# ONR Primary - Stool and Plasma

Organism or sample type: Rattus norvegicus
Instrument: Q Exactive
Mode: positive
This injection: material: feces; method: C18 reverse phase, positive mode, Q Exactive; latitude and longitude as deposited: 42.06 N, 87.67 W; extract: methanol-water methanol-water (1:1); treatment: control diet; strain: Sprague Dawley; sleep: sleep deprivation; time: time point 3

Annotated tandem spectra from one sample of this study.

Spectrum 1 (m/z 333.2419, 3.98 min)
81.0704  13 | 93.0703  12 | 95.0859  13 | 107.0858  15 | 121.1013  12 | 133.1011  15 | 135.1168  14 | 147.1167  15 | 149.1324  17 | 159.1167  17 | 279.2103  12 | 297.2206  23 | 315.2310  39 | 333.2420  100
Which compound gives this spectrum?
The ion is C21H33O3+. Confidence 1.00.

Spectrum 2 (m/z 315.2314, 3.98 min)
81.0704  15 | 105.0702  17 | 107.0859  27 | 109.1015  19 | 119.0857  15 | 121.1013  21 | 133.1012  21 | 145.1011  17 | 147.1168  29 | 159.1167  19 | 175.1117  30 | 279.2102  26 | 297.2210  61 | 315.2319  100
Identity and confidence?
The ion is C21H31O2+. Confidence 1.00. May be an in-source fragment of 1.

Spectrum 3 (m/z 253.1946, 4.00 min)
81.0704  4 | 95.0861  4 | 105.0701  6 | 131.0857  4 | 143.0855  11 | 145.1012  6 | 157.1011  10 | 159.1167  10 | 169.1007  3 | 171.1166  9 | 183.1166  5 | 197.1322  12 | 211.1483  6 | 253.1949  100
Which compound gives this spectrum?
The ion is C19H25+. Confidence 1.00.

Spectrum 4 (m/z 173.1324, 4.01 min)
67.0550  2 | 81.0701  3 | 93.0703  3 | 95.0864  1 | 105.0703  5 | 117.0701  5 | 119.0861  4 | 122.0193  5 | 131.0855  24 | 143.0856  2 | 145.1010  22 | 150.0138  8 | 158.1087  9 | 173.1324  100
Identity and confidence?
The ion is C13H17+. Confidence 1.00.

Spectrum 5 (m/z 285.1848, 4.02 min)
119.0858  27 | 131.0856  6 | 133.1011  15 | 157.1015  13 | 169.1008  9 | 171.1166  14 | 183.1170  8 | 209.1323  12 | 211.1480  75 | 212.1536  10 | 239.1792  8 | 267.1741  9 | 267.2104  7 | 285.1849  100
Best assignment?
Assigned ions: 211.1480 C16H19+, 119.0858 C9H11+. The ion is C19H25O2+. Confidence 0.99.

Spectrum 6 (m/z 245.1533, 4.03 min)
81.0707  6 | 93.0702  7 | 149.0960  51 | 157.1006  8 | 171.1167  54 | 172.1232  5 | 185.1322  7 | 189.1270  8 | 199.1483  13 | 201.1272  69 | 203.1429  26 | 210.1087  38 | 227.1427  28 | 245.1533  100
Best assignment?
The ion is C16H21O2+. Confidence 1.00.

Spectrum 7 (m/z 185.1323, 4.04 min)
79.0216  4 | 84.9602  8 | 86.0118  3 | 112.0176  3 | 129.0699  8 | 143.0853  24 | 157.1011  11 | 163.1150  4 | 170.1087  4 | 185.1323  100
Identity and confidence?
The ion is C14H17+. Confidence 1.00.

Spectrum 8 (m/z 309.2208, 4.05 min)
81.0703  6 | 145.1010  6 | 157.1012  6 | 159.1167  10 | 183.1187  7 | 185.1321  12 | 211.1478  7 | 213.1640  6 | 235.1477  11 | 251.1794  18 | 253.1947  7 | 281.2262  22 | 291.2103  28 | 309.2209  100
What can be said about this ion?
Fragment formulas: 291.2103 C22H27+, 281.2262 C21H29+, 251.1794 C19H23+, 235.1477 C18H19+, 185.1321 C14H17+, 159.1167 C12H15+. The ion is C22H29O+. Confidence 0.97.

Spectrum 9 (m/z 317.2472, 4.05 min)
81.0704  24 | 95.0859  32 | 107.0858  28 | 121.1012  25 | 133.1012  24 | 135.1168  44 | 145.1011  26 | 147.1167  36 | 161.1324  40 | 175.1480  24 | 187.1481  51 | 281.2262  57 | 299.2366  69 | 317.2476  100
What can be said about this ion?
Likely formula C21H32O2 ([M+H]+, ion C21H33O2+). Confidence 0.82.
Ranked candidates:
23% CC(=O)C1=CCC2C3CCC4CC(O)CCC4(C)C3CCC12C as [M+H]+
5% CC(=O)C1(O)CCC2C3CCC4CC(O)CCC4(C)C3CCC21C as [M+H-H2O]+
3% 3alpha,12alpha-Dihydroxy-5beta-pregnan-20-one, CC(=O)C1CCC2C3CCC4CC(O)CCC4(C)C3CC(O)C12C as [M+H-H2O]+
69% not listed

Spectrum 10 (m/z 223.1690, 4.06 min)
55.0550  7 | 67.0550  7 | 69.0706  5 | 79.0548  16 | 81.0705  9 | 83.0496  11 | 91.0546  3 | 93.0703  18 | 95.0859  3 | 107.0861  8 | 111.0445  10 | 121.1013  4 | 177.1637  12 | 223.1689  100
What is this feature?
Likely formula C14H22O2 ([M+H]+, ion C14H23O2+). Confidence 0.71.

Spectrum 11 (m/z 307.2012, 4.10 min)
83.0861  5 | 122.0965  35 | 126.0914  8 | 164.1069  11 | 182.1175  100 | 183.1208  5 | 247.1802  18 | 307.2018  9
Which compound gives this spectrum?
Best ion formula, uncertain: C17H27N2O3+. Confidence 0.51.

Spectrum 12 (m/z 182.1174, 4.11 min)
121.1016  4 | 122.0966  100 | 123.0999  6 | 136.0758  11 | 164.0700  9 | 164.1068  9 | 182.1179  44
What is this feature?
Fragments: 164.1068 C10H14NO+, 136.0758 C8H10NO+, 122.0966 C8H12N+. The ion is C10H16NO2+. Confidence 1.00.

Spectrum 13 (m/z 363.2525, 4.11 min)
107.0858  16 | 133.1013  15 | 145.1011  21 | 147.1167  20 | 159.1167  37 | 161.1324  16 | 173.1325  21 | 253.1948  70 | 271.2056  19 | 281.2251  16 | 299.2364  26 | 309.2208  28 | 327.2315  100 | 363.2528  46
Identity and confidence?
Level 3: related to the [M+H-H2O]+ ion of Muricholic acid, CC(CCC(=O)O)C1CCC2C3C(O)C(O)C4CC(O)CCC4(C)C3CCC12C, with -C2H4 (-28.0313 Da). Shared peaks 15, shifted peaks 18. That gives C22H35O4+. The formula is firmer than the structure.

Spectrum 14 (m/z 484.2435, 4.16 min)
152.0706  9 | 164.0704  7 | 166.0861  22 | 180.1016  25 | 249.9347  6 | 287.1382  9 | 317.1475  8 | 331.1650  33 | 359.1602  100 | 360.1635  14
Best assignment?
Likely formula C26H33N3O6 ([M+H]+, ion C26H34N3O6+). Confidence 0.92.

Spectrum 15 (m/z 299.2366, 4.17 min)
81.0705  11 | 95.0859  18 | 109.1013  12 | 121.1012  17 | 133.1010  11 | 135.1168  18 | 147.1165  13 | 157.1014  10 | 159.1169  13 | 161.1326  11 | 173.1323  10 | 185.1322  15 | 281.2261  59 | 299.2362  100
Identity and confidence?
The ion is C21H31O+. Confidence 1.00.

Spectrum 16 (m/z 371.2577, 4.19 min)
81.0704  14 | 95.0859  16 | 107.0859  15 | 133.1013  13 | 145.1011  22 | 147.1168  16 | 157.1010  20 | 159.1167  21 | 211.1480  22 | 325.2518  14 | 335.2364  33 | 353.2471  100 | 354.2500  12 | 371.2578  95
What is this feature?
The ion is C24H35O3+. Confidence 1.00.

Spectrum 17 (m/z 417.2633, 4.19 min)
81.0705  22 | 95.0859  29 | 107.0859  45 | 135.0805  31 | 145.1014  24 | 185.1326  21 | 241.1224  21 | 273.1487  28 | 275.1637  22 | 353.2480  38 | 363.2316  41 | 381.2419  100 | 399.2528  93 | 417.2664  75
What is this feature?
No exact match. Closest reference: Gitoxigenin, CC12CCC(O)CC1CCC1C2CCC2(C)C(C3=CC(=O)OC3)C(O)CC12O ([M+H-H2O]+ 373.2373), shifted by +44.0262 (+C2H4O). 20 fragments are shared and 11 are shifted. That gives C25H37O5+. The scaffold is a hypothesis.

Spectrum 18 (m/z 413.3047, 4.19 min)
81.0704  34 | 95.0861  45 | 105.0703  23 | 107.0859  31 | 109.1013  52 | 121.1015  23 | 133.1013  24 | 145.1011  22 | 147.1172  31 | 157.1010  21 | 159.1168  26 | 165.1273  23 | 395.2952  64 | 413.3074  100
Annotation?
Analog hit: 9-acetyl-17-hydroxy-10,14-dimethyl-20-oxahexacyclo[11.9.0.0<2,10>.0<4,9>.0<14, 19>.0<19,21>]docosane | CC(=O)C12CCCCC1CC1C3CC4OC45CC(O)CCC5(C)C3CCC12C | [M+H-H2O]+ | delta +44.0262 | +C2H4O. 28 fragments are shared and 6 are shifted. That gives C27H41O3+. Treat the relationship as a lead only.

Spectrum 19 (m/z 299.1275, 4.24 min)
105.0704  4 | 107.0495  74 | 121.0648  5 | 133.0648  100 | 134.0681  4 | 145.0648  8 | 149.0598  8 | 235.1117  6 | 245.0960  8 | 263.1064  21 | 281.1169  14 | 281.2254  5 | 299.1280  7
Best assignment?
[M+H]+, C18H18O4, O=C1OCC(Cc2cccc(O)c2)C1Cc1cccc(O)c1, Enterolactone [level 2]

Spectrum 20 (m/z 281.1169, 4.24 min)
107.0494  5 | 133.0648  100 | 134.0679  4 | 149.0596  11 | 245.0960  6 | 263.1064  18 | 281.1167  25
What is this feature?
The ion is C18H17O3+. Confidence 0.98.
Ranked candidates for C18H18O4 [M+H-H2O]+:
30% Enterolactone, O=C1OCC(Cc2cccc(O)c2)C1Cc1cccc(O)c1
70% not listed

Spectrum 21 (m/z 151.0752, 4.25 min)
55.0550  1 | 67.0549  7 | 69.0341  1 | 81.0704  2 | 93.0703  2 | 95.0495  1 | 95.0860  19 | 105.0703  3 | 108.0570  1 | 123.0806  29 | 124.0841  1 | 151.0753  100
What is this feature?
Peaks explained: 123.0806 C8H11O+, 95.0860 C7H11+, 67.0549 C5H7+. Level 3: related to the [M+H]+ ion of 4-Methylcatechol, Cc1ccc(O)c(O)c1, with +C2H2 (+26.0157 Da). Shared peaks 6, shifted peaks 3. That gives C9H10O2 ([M+H]+). Suggests C2H2 more (two carbons and a double bond). Treat the relationship as a lead only.

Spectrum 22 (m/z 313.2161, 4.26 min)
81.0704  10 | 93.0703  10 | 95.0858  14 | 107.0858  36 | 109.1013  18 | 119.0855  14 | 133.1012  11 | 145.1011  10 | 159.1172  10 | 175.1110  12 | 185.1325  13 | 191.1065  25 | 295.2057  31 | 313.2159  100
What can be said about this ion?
The ion is C21H29O2+. Confidence 1.00.
Ranked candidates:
11% Alfadolone, CC12CC(=O)C3C(CCC4CC(O)CCC43C)C1CCC2C(=O)CO as [M+H-2H2O]+
7% dydrogesterone, CC(=O)C1CCC2C3C=CC4=CC(=O)CCC4(C)C3CCC12C as [M+H]+
82% not listed

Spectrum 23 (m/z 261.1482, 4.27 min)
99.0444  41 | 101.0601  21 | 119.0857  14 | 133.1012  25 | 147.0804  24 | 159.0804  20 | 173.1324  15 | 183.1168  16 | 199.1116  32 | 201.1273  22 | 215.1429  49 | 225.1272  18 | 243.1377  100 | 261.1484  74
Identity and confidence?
Likely formula C16H20O3 ([M+H]+, ion C16H21O3+). Confidence 0.81.
Ranked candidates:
5% CC(O)C=CC1C=CC(=O)C1=CCCCCCC(=O)O as [M+H-H2O]+
5% CC=CCC1C=CC(=O)C1=CCC1CCCC(=O)O1 as [M+H]+
90% not listed

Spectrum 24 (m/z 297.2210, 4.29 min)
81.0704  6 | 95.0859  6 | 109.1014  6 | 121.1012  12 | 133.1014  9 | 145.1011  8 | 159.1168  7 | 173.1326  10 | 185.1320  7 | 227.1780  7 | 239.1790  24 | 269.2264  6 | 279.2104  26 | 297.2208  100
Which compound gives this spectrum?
The ion is C21H29O+. Confidence 0.98.

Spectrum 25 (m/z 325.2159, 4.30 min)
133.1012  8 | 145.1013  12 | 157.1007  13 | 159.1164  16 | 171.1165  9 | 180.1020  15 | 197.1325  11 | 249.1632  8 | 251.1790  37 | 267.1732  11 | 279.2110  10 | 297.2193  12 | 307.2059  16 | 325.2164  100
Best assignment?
Fragments: 307.2059 C22H27O+, 251.1790 C19H23+, 197.1325 C15H17+, 159.1164 C12H15+, 157.1007 C12H13+, 145.1013 C11H13+. The ion is C22H29O2+. Confidence 1.00.

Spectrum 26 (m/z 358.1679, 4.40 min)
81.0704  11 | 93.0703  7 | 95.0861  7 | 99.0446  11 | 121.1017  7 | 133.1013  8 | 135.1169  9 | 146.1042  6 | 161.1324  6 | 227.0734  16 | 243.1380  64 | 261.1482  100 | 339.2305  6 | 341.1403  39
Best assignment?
Likely formula C17H24O5S ([M+NH4]+, ion C17H28NO5S+). Confidence 0.92.

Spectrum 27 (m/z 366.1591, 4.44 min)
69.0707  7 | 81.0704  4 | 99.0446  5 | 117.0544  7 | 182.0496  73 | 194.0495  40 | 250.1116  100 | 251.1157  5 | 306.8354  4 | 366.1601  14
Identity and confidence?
Likely formula C16H23N5O3S ([M+H]+, ion C16H24N5O3S+). Confidence 0.95.
Ranked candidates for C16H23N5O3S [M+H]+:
19% CSc1nc(NCC=C(C)C)c2ncn(C3CC(O)C(CO)O3)c2n1 (in silico)
81% not listed

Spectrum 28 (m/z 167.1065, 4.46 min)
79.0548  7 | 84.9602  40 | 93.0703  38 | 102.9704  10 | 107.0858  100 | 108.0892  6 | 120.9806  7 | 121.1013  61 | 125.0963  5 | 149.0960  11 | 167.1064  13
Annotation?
The ion is C10H15O2+. Confidence 1.00.

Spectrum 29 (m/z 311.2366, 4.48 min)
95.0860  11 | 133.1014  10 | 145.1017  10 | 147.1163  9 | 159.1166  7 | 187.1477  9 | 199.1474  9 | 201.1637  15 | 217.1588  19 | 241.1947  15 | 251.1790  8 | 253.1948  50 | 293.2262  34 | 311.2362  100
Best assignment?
The ion is C22H31O+. Confidence 0.99.
Ranked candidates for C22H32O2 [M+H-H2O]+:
30% CC(C=O)C1CCC2C3=CC=C4CC(O)CCC4(C)C3CCC21C
3% CC#CC1(O)CCC2C3CCC4CC(=O)CCC4(C)C3CCC21C
67% not listed

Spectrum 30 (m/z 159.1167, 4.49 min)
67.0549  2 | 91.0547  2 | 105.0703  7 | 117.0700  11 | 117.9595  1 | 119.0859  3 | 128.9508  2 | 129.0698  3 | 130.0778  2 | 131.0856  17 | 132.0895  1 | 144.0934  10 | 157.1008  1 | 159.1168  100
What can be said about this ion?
Assigned ions: 131.0856 C10H11+, 117.0700 C9H9+, 105.0703 C8H9+. The ion is C12H15+. Possibly formed in the source. Confidence 1.00.

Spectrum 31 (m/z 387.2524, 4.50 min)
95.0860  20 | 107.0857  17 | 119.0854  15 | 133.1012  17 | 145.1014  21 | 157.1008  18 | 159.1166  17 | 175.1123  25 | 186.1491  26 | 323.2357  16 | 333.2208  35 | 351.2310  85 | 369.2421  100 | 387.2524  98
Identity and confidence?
Peaks explained: 369.2421 C24H33O3+, 351.2310 C24H31O2+, 333.2208 C24H29O+, 175.1123 C12H15O+. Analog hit: Muricholic acid | CC(CCC(=O)O)C1CCC2C3C(O)C(O)C4CC(O)CCC4(C)C3CCC12C | [M+H-2H2O]+ | delta +13.9793 | +O -H2. 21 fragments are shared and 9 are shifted. Ion formula C24H35O4+. Treat the relationship as a lead only.

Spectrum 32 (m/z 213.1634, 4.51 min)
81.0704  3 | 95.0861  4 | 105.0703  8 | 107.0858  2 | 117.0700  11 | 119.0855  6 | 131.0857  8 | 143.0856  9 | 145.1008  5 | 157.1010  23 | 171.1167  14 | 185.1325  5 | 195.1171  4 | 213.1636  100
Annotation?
The ion is C16H21+. Confidence 1.00.

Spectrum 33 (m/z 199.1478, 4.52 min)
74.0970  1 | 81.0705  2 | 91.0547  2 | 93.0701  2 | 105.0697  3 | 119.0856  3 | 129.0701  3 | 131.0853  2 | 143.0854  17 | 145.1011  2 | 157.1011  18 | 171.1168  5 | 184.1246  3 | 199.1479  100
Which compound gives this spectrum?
The ion is C15H19+. Confidence 1.00.
